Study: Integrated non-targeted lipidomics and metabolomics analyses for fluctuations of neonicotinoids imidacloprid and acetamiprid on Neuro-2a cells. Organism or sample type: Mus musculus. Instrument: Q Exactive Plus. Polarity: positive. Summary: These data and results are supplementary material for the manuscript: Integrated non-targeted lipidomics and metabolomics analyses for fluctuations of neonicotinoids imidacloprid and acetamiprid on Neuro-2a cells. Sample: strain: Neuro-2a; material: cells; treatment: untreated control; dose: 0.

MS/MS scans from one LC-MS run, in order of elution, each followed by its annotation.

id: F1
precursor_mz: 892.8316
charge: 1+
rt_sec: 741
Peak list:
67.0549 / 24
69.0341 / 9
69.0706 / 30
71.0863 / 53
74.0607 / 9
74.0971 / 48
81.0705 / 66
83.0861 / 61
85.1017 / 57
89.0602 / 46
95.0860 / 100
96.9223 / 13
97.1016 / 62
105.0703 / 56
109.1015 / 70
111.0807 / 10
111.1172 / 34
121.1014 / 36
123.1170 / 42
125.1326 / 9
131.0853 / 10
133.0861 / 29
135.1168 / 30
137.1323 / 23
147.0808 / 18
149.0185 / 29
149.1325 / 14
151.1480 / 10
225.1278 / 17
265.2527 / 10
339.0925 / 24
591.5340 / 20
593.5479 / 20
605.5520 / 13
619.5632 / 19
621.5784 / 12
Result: The ion is C56H110NO6+. Likely class: Glycerolipids. Estimated probability 0.96.
Peaks:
- m/z 67.0549 C5H7+
- m/z 69.0341 C4H5O+
- m/z 69.0706 C5H9+
- m/z 71.0863 C5H11+
- m/z 81.0705 C6H9+
- m/z 83.0861 C6H11+
- m/z 85.1017 C6H13+
- m/z 95.0860 C7H11+
- m/z 97.1016 C7H13+
- m/z 105.0703 C8H9+
- m/z 109.1015 C8H13+
- m/z 111.0807 C7H11O+
- m/z 111.1172 C8H15+
- m/z 121.1014 C9H13+
- m/z 125.1326 C9H17+
- m/z 131.0853 C10H11+
- m/z 135.1168 C10H15+
- m/z 137.1323 C10H17+
- m/z 147.0808 C10H11O+
- m/z 149.1325 C11H17+
- m/z 151.1480 C11H19+
- m/z 225.1278 C16H17O+
- m/z 265.2527 C18H33O+
- m/z 591.5340 C38H71O4+
- m/z 605.5520 C39H73O4+

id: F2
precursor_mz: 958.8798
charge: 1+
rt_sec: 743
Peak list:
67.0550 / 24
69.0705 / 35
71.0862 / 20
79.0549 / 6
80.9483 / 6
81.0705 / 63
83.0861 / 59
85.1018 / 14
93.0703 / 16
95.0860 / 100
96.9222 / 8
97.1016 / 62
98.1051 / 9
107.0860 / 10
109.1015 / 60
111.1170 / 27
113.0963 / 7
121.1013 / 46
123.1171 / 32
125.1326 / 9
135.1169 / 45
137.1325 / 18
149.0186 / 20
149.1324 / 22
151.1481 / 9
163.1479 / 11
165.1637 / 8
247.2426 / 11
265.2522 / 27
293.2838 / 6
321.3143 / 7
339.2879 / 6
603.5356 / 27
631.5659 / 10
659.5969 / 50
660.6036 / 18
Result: Lipid: TG 58:3 (C61H112O6, [M+NH4]+). Sum composition; the individual chains are not resolved.
Peaks:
- m/z 67.0550 C5H7+
- m/z 69.0705 C5H9+
- m/z 71.0862 C5H11+
- m/z 79.0549 C6H7+
- m/z 81.0705 C6H9+
- m/z 83.0861 C6H11+
- m/z 85.1018 C6H13+
- m/z 93.0703 C7H9+
- m/z 95.0860 C7H11+
- m/z 97.1016 C7H13+
- m/z 107.0860 C8H11+
- m/z 109.1015 C8H13+
- m/z 111.1170 C8H15+
- m/z 113.0963 C7H13O+
- m/z 121.1013 C9H13+
- m/z 125.1326 C9H17+
- m/z 135.1169 C10H15+
- m/z 137.1325 C10H17+
- m/z 149.1324 C11H17+
- m/z 151.1481 C11H19+
- m/z 163.1479 C12H19+
- m/z 165.1637 C12H21+
- m/z 247.2426 C18H31+
- m/z 293.2838 C20H37O+
- m/z 603.5356 C39H71O4+
- m/z 631.5659 C41H75O4+
- m/z 659.5969 C43H79O4+

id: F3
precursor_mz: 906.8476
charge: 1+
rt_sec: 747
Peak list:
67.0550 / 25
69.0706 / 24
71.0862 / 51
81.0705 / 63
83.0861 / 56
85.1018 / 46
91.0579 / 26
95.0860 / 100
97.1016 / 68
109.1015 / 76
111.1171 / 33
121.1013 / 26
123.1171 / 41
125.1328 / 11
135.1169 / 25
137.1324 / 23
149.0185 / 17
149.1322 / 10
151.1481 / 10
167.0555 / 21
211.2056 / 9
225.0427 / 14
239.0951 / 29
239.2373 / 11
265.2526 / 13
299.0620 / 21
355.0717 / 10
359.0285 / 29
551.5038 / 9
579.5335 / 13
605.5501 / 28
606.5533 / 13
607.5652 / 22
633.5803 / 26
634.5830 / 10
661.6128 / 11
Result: The ion is C57H112NO6+. Estimated probability 0.97.
Peaks:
- m/z 67.0550 C5H7+
- m/z 69.0706 C5H9+
- m/z 71.0862 C5H11+
- m/z 81.0705 C6H9+
- m/z 83.0861 C6H11+
- m/z 85.1018 C6H13+
- m/z 95.0860 C7H11+
- m/z 97.1016 C7H13+
- m/z 109.1015 C8H13+
- m/z 111.1171 C8H15+
- m/z 121.1013 C9H13+
- m/z 125.1328 C9H17+
- m/z 135.1169 C10H15+
- m/z 137.1324 C10H17+
- m/z 149.1322 C11H17+
- m/z 151.1481 C11H19+
- m/z 167.0555 C5H11O6+
- m/z 211.2056 C14H27O+
- m/z 239.2373 C16H31O+
- m/z 265.2526 C18H33O+
- m/z 551.5038 C35H67O4+
- m/z 605.5501 C39H73O4+
- m/z 607.5652 C39H75O4+
- m/z 661.6128 C43H81O4+

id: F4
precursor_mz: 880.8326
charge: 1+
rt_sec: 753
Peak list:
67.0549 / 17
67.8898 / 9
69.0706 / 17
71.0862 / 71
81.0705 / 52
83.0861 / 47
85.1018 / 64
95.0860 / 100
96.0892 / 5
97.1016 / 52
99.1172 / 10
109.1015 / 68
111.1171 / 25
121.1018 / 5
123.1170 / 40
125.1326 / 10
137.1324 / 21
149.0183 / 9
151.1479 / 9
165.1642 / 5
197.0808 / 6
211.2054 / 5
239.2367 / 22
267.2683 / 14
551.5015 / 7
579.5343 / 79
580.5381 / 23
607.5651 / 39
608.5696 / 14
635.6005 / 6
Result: Lipid: TG 52:0 (C55H106O6, [M+NH4]+).
Peaks:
- m/z 67.0549 C5H7+
- m/z 69.0706 C5H9+
- m/z 71.0862 C5H11+
- m/z 81.0705 C6H9+
- m/z 83.0861 C6H11+
- m/z 85.1018 C6H13+
- m/z 95.0860 C7H11+
- m/z 97.1016 C7H13+
- m/z 99.1172 C7H15+
- m/z 109.1015 C8H13+
- m/z 111.1171 C8H15+
- m/z 121.1018 C9H13+
- m/z 125.1326 C9H17+
- m/z 137.1324 C10H17+
- m/z 151.1479 C11H19+
- m/z 165.1642 C12H21+
- m/z 197.0808 C10H13O4+
- m/z 211.2054 C14H27O+
- m/z 239.2367 C16H31O+
- m/z 267.2683 C18H35O+
- m/z 579.5343 C37H71O4+
- m/z 635.6005 C41H79O4+

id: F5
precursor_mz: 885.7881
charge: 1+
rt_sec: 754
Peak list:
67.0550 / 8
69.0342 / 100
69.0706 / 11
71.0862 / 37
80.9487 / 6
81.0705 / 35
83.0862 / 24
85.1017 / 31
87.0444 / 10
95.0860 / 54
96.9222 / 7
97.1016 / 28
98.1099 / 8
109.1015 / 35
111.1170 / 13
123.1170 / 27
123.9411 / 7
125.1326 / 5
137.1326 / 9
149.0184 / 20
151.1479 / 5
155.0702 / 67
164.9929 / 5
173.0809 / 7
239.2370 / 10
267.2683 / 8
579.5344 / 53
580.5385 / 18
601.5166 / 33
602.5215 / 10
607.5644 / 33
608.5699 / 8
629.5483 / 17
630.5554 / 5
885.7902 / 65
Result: Ion formula probably C55H106NaO6+.
Peaks:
- m/z 67.0550 C5H7+
- m/z 69.0342 C4H5O+
- m/z 69.0706 C5H9+
- m/z 71.0862 C5H11+
- m/z 81.0705 C6H9+
- m/z 83.0862 C6H11+
- m/z 85.1017 C6H13+
- m/z 87.0444 C4H7O2+
- m/z 95.0860 C7H11+
- m/z 97.1016 C7H13+
- m/z 109.1015 C8H13+
- m/z 111.1170 C8H15+
- m/z 125.1326 C9H17+
- m/z 137.1326 C10H17+
- m/z 151.1479 C11H19+
- m/z 155.0702 C8H11O3+
- m/z 173.0809 C8H13O4+
- m/z 239.2370 C16H31O+
- m/z 267.2683 C18H35O+
- m/z 601.5166 C37H70NaO4+
- m/z 607.5644 C37H76NaO4+
- m/z 629.5483 C39H74NaO4+
- m/z 885.7902 C55H106NaO6+ (precursor)

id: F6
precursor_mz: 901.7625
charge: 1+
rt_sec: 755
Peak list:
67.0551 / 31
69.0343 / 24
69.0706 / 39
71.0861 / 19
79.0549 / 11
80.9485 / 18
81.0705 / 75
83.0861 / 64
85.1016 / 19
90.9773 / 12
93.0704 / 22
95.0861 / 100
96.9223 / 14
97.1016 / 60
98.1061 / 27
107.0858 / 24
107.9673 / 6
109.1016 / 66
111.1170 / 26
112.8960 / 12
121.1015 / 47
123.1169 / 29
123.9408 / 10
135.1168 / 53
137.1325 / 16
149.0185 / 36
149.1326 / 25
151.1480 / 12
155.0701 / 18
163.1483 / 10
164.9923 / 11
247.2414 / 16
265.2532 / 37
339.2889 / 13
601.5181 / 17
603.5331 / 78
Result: Ion formula probably C55H106KO6+.
Peaks:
- m/z 67.0551 C5H7+
- m/z 69.0343 C4H5O+
- m/z 69.0706 C5H9+
- m/z 71.0861 C5H11+
- m/z 79.0549 C6H7+
- m/z 81.0705 C6H9+
- m/z 83.0861 C6H11+
- m/z 85.1016 C6H13+
- m/z 93.0704 C7H9+
- m/z 95.0861 C7H11+
- m/z 97.1016 C7H13+
- m/z 107.0858 C8H11+
- m/z 109.1016 C8H13+
- m/z 111.1170 C8H15+
- m/z 121.1015 C9H13+
- m/z 135.1168 C10H15+
- m/z 137.1325 C10H17+
- m/z 149.1326 C11H17+
- m/z 151.1480 C11H19+
- m/z 155.0701 C8H11O3+
- m/z 163.1483 C12H19+
- m/z 265.2532 C18H33O+
- m/z 339.2889 C21H39O3+

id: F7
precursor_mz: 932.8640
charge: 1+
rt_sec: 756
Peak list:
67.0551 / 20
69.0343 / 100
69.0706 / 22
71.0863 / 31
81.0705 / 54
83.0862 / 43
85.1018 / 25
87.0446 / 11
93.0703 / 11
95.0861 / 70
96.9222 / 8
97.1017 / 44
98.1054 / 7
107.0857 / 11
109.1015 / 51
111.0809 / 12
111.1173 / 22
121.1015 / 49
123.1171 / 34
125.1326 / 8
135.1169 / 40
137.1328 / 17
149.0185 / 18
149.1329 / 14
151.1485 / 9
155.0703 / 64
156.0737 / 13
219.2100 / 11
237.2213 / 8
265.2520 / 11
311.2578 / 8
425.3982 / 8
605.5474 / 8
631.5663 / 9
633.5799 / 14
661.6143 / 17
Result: Ion C59H114NO6+, likely [M+NH4]+ of C59H110O6; structure open. Estimated probability 0.98.
Peaks:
- m/z 67.0551 C5H7+
- m/z 69.0343 C4H5O+
- m/z 69.0706 C5H9+
- m/z 71.0863 C5H11+
- m/z 81.0705 C6H9+
- m/z 83.0862 C6H11+
- m/z 85.1018 C6H13+
- m/z 87.0446 C4H7O2+
- m/z 93.0703 C7H9+
- m/z 95.0861 C7H11+
- m/z 97.1017 C7H13+
- m/z 107.0857 C8H11+
- m/z 109.1015 C8H13+
- m/z 111.0809 C7H11O+
- m/z 111.1173 C8H15+
- m/z 121.1015 C9H13+
- m/z 125.1326 C9H17+
- m/z 135.1169 C10H15+
- m/z 137.1328 C10H17+
- m/z 149.1329 C11H17+
- m/z 151.1485 C11H19+
- m/z 155.0703 C8H11O3+
- m/z 237.2213 C16H29O+
- m/z 311.2578 C19H35O3+
- m/z 631.5663 C41H75O4+
- m/z 661.6143 C43H81O4+

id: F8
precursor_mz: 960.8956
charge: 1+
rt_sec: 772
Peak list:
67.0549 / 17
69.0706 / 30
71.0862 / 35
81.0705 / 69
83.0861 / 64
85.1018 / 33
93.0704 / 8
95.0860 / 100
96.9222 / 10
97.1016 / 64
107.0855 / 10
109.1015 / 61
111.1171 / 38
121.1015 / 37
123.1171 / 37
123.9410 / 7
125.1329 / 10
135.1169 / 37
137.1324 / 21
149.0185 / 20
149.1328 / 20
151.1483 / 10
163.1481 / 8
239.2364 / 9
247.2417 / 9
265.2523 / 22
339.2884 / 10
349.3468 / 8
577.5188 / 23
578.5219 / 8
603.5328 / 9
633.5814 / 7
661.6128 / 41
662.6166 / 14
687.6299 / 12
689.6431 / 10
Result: [M+NH4]+ of TG 58:2, C61H114O6 (rule-based lipid annotation). Only the total of carbons and double bonds is known.
Peaks:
- m/z 67.0549 C5H7+
- m/z 69.0706 C5H9+
- m/z 71.0862 C5H11+
- m/z 81.0705 C6H9+
- m/z 83.0861 C6H11+
- m/z 85.1018 C6H13+
- m/z 93.0704 C7H9+
- m/z 95.0860 C7H11+
- m/z 97.1016 C7H13+
- m/z 107.0855 C8H11+
- m/z 109.1015 C8H13+
- m/z 111.1171 C8H15+
- m/z 121.1015 C9H13+
- m/z 125.1329 C9H17+
- m/z 135.1169 C10H15+
- m/z 137.1324 C10H17+
- m/z 149.1328 C11H17+
- m/z 151.1483 C11H19+
- m/z 163.1481 C12H19+
- m/z 247.2417 C18H31+
- m/z 265.2523 C18H33O+
- m/z 349.3468 C24H45O+
- m/z 577.5188 C37H69O4+
- m/z 633.5814 C41H77O4+
- m/z 661.6128 C43H81O4+
- m/z 687.6299 C45H83O4+

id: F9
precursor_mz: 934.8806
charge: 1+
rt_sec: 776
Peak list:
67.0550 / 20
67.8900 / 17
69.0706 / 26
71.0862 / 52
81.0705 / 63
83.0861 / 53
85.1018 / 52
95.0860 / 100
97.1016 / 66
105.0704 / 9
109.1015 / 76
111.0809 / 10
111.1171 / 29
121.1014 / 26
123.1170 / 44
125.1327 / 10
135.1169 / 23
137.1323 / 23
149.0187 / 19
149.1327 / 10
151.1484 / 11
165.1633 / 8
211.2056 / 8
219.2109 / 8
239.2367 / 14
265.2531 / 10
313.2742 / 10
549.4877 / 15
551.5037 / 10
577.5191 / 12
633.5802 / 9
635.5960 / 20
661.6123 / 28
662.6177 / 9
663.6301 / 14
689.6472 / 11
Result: [M+NH4]+ of TG 56:1, C59H112O6 (rule-based lipid annotation). Only the total of carbons and double bonds is known.
Peaks:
- m/z 67.0550 C5H7+
- m/z 69.0706 C5H9+
- m/z 71.0862 C5H11+
- m/z 81.0705 C6H9+
- m/z 83.0861 C6H11+
- m/z 85.1018 C6H13+
- m/z 95.0860 C7H11+
- m/z 97.1016 C7H13+
- m/z 105.0704 C8H9+
- m/z 109.1015 C8H13+
- m/z 111.0809 C7H11O+
- m/z 111.1171 C8H15+
- m/z 121.1014 C9H13+
- m/z 125.1327 C9H17+
- m/z 135.1169 C10H15+
- m/z 137.1323 C10H17+
- m/z 149.1327 C11H17+
- m/z 151.1484 C11H19+
- m/z 165.1633 C12H21+
- m/z 211.2056 C14H27O+
- m/z 219.2109 C16H27+
- m/z 239.2367 C16H31O+
- m/z 265.2531 C18H33O+
- m/z 313.2742 C19H37O3+
- m/z 549.4877 C35H65O4+
- m/z 551.5037 C35H67O4+
- m/z 577.5191 C37H69O4+
- m/z 661.6123 C43H81O4+
- m/z 663.6301 C43H83O4+
- m/z 689.6472 C45H85O4+

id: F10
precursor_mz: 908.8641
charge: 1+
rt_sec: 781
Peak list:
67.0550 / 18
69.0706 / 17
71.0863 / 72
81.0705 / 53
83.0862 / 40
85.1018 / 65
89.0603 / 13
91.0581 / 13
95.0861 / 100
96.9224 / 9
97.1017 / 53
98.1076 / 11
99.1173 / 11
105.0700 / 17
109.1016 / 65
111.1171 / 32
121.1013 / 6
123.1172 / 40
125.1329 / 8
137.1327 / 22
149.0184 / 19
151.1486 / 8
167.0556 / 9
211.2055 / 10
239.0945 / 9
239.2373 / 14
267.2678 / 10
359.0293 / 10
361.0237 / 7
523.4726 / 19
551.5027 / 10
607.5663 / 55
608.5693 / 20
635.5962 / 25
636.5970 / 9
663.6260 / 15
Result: Level 3: TG 54:0 | C57H110O6 | [M+NH4]+. Only the total of carbons and double bonds is known.
Peaks:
- m/z 67.0550 C5H7+
- m/z 69.0706 C5H9+
- m/z 71.0863 C5H11+
- m/z 81.0705 C6H9+
- m/z 83.0862 C6H11+
- m/z 85.1018 C6H13+
- m/z 95.0861 C7H11+
- m/z 97.1017 C7H13+
- m/z 99.1173 C7H15+
- m/z 105.0700 C8H9+
- m/z 109.1016 C8H13+
- m/z 111.1171 C8H15+
- m/z 121.1013 C9H13+
- m/z 125.1329 C9H17+
- m/z 137.1327 C10H17+
- m/z 151.1486 C11H19+
- m/z 167.0556 C5H11O6+
- m/z 211.2055 C14H27O+
- m/z 239.2373 C16H31O+
- m/z 523.4726 C33H63O4+
- m/z 551.5027 C35H67O4+
- m/z 607.5663 C39H75O4+

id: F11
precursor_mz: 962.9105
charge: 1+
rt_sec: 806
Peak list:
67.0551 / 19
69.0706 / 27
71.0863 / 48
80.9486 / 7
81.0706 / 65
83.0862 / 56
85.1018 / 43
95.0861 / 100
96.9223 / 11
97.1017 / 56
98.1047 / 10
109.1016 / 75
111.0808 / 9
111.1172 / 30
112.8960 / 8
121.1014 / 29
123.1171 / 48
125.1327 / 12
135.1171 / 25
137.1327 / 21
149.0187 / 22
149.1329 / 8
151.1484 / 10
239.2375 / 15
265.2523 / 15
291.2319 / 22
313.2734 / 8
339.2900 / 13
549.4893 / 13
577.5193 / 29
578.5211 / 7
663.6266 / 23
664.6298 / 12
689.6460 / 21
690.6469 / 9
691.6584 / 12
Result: triacylglycerol; TG 58:1; C61H116O6; [M+NH4]+. Only the total of carbons and double bonds is known.
Peaks:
- m/z 67.0551 C5H7+
- m/z 69.0706 C5H9+
- m/z 71.0863 C5H11+
- m/z 81.0706 C6H9+
- m/z 83.0862 C6H11+
- m/z 85.1018 C6H13+
- m/z 95.0861 C7H11+
- m/z 97.1017 C7H13+
- m/z 109.1016 C8H13+
- m/z 111.0808 C7H11O+
- m/z 111.1172 C8H15+
- m/z 121.1014 C9H13+
- m/z 125.1327 C9H17+
- m/z 135.1171 C10H15+
- m/z 137.1327 C10H17+
- m/z 149.1329 C11H17+
- m/z 151.1484 C11H19+
- m/z 239.2375 C16H31O+
- m/z 265.2523 C18H33O+
- m/z 291.2319 C19H31O2+
- m/z 313.2734 C19H37O3+
- m/z 339.2900 C21H39O3+
- m/z 549.4893 C35H65O4+
- m/z 577.5193 C37H69O4+
- m/z 689.6460 C45H85O4+

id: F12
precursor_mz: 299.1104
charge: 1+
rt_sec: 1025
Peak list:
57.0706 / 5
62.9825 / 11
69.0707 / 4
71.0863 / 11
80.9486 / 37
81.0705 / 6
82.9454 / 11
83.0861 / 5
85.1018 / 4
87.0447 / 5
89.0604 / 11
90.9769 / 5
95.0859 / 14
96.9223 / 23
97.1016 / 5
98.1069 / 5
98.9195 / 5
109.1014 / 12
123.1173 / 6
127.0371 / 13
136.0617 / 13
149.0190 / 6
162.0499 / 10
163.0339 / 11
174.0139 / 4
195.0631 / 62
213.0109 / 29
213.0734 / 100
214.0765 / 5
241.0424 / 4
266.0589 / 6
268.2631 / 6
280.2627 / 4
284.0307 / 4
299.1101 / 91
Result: Ion C12H20NaO7+, likely [M+Na]+ of C12H20O7; structure open. Estimated probability 0.90.
Peaks:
- m/z 57.0706 C4H9+
- m/z 69.0707 C5H9+
- m/z 71.0863 C5H11+
- m/z 81.0705 C6H9+
- m/z 83.0861 C6H11+
- m/z 85.1018 C6H13+
- m/z 87.0447 C4H7O2+
- m/z 89.0604 C4H9O2+
- m/z 95.0859 C7H11+
- m/z 97.1016 C7H13+
- m/z 109.1014 C8H13+ (loss of C4H7NaO7)
- m/z 127.0371 C4H8NaO3+ (loss of C8H12O4)
- m/z 195.0631 C8H12NaO4+ (loss of C4H8O3)
- m/z 213.0734 C8H14NaO5+ (loss of C4H6O2)
- m/z 299.1101 C12H20NaO7+ (precursor)
Ranked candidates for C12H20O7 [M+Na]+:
- 3R-[3R-(3R-Hydroxybutyryloxy)-butyryloxy)buteric acid, CC(O)CC(=O)OC(C)CC(=O)OC(C)CC(=O)O 0.15
- other 0.85

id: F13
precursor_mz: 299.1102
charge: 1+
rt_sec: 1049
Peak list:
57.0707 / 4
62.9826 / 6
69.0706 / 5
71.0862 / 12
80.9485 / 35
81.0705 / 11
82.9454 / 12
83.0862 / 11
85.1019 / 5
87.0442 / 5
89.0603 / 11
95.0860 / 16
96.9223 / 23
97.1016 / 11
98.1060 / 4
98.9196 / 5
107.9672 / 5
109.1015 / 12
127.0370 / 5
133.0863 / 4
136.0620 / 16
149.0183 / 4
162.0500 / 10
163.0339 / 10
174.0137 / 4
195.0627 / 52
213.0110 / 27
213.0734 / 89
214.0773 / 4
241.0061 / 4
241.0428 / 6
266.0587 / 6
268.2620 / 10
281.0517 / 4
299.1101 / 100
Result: Ion C12H20NaO7+, likely [M+Na]+ of C12H20O7; structure open. Estimated probability 0.90.
Peaks:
- m/z 57.0707 C4H9+
- m/z 69.0706 C5H9+
- m/z 71.0862 C5H11+
- m/z 81.0705 C6H9+
- m/z 83.0862 C6H11+
- m/z 85.1019 C6H13+
- m/z 87.0442 C4H7O2+
- m/z 89.0603 C4H9O2+
- m/z 95.0860 C7H11+
- m/z 97.1016 C7H13+
- m/z 109.1015 C8H13+ (loss of C4H7NaO7)
- m/z 127.0370 C4H8NaO3+ (loss of C8H12O4)
- m/z 133.0863 C6H13O3+ (loss of C6H7NaO4)
- m/z 195.0627 C8H12NaO4+ (loss of C4H8O3)
- m/z 213.0734 C8H14NaO5+ (loss of C4H6O2)
- m/z 299.1101 C12H20NaO7+ (precursor)
Ranked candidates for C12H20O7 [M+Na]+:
- 3R-[3R-(3R-Hydroxybutyryloxy)-butyryloxy)buteric acid, CC(O)CC(=O)OC(C)CC(=O)OC(C)CC(=O)O 0.15
- other 0.85

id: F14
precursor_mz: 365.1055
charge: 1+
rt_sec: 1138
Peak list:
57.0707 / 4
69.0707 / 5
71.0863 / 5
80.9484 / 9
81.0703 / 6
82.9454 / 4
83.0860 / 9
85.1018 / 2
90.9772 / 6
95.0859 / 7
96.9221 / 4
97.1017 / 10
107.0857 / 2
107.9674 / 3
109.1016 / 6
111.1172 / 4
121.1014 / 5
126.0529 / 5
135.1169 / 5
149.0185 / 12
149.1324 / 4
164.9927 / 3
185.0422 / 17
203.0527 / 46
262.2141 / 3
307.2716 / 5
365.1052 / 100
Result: Ion C12H22NaO11+, likely [M+Na]+ of C12H22O11; structure open. Estimated probability 1.00.
Peaks:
- m/z 57.0707 C4H9+
- m/z 69.0707 C5H9+
- m/z 71.0863 C5H11+
- m/z 81.0703 C6H9+
- m/z 83.0860 C6H11+
- m/z 85.1018 C6H13+
- m/z 95.0859 C7H11+
- m/z 97.1017 C7H13+
- m/z 107.0857 C8H11+
- m/z 109.1016 C8H13+
- m/z 111.1172 C8H15+
- m/z 121.1014 C9H13+
- m/z 135.1169 C10H15+
- m/z 185.0422 C6H10NaO5+ (loss of C6H12O6)
- m/z 203.0527 C6H12NaO6+ (loss of C6H10O5)
- m/z 365.1052 C12H22NaO11+ (precursor)

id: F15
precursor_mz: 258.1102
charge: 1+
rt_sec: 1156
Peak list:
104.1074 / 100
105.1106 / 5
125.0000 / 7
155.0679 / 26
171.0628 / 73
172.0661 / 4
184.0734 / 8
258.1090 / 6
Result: The ion is C8H21NO6P+. Estimated probability 0.95.
Peaks:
- m/z 104.1074 C5H14NO+ (loss of C3H7O5P)
- m/z 125.0000 C2H6O4P+ (loss of C6H15NO2)
- m/z 184.0734 C5H15NO4P+ (loss of C3H6O2)
- m/z 258.1090 C8H21NO6P+ (precursor)

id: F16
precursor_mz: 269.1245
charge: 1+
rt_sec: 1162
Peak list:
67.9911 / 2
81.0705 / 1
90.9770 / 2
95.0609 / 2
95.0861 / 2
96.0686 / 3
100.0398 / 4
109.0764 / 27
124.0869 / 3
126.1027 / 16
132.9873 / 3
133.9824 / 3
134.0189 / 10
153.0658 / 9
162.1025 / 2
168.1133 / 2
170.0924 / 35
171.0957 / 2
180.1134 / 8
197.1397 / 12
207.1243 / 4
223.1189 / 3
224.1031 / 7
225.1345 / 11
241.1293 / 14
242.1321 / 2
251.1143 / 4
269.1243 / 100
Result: Ion C11H17N4O4+, likely [M+H]+ of C11H16N4O4; structure open. Estimated probability 0.98.
Peaks:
- m/z 81.0705 C6H9+ (loss of C5H8N4O4)
- m/z 95.0609 C5H7N2+ (loss of C6H10N2O4)
- m/z 95.0861 C7H11+ (loss of C4H6N4O4)
- m/z 100.0398 C4H6NO2+ (loss of C7H11N3O2)
- m/z 109.0764 C6H9N2+ (loss of C5H8N2O4)
- m/z 124.0869 C6H10N3+ (loss of C5H7NO4)
- m/z 126.1027 C6H12N3+ (loss of C5H5NO4)
- m/z 153.0658 C7H9N2O2+ (loss of C4H8N2O2)
- m/z 162.1025 C9H12N3+ (loss of C2H5NO4)
- m/z 168.1133 C8H14N3O+ (loss of C3H3NO3)
- m/z 170.0924 C7H12N3O2+ (loss of C4H5NO2)
- m/z 180.1134 C9H14N3O+ (loss of C2H3NO3)
- m/z 197.1397 C9H17N4O+ (loss of C2O3)
- m/z 207.1243 C10H15N4O+ (loss of CH2O3)
- m/z 223.1189 C10H15N4O2+ (loss of CH2O2)
- m/z 224.1031 C10H14N3O3+ (loss of CH3NO)
- m/z 225.1345 C10H17N4O2+ (loss of CO2)
- m/z 241.1293 C10H17N4O3+ (loss of CO)
- m/z 251.1143 C11H15N4O3+ (loss of H2O)
- m/z 269.1243 C11H17N4O4+ (precursor)
Ranked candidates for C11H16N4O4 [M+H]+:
- Cn1cncc1CC(NC(=O)CCNC=O)C(=O)O (in silico) 0.23
- other 0.77

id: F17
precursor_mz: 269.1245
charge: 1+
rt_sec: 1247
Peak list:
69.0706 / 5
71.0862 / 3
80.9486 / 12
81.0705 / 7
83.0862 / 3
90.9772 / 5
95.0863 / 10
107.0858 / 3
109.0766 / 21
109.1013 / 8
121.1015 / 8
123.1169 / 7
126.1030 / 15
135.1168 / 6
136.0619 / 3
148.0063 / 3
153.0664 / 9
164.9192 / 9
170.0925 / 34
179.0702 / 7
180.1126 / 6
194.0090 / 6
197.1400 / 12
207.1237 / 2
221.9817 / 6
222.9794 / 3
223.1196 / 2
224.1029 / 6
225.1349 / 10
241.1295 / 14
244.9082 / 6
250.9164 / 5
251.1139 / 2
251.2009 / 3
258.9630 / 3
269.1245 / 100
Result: Ion C11H17N4O4+, likely [M+H]+ of C11H16N4O4; structure open. Estimated probability 0.97.
Peaks:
- m/z 69.0706 C5H9+
- m/z 71.0862 C5H11+ (loss of C6H6N4O4)
- m/z 81.0705 C6H9+ (loss of C5H8N4O4)
- m/z 83.0862 C6H11+ (loss of C5H6N4O4)
- m/z 95.0863 C7H11+ (loss of C4H6N4O4)
- m/z 107.0858 C8H11+ (loss of C3H6N4O4)
- m/z 109.0766 C6H9N2+ (loss of C5H8N2O4)
- m/z 109.1013 C8H13+ (loss of C3H4N4O4)
- m/z 121.1015 C9H13+ (loss of C2H4N4O4)
- m/z 126.1030 C6H12N3+ (loss of C5H5NO4)
- m/z 153.0664 C7H9N2O2+ (loss of C4H8N2O2)
- m/z 170.0925 C7H12N3O2+ (loss of C4H5NO2)
- m/z 197.1400 C9H17N4O+ (loss of C2O3)
- m/z 223.1196 C10H15N4O2+ (loss of CH2O2)
- m/z 224.1029 C10H14N3O3+ (loss of CH3NO)
- m/z 225.1349 C10H17N4O2+ (loss of CO2)
- m/z 241.1295 C10H17N4O3+ (loss of CO)
- m/z 251.1139 C11H15N4O3+ (loss of H2O)
- m/z 269.1245 C11H17N4O4+ (precursor)
Ranked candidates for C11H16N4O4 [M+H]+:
- Cn1cncc1CC(NC(=O)CCNC=O)C(=O)O (in silico) 0.22
- other 0.78
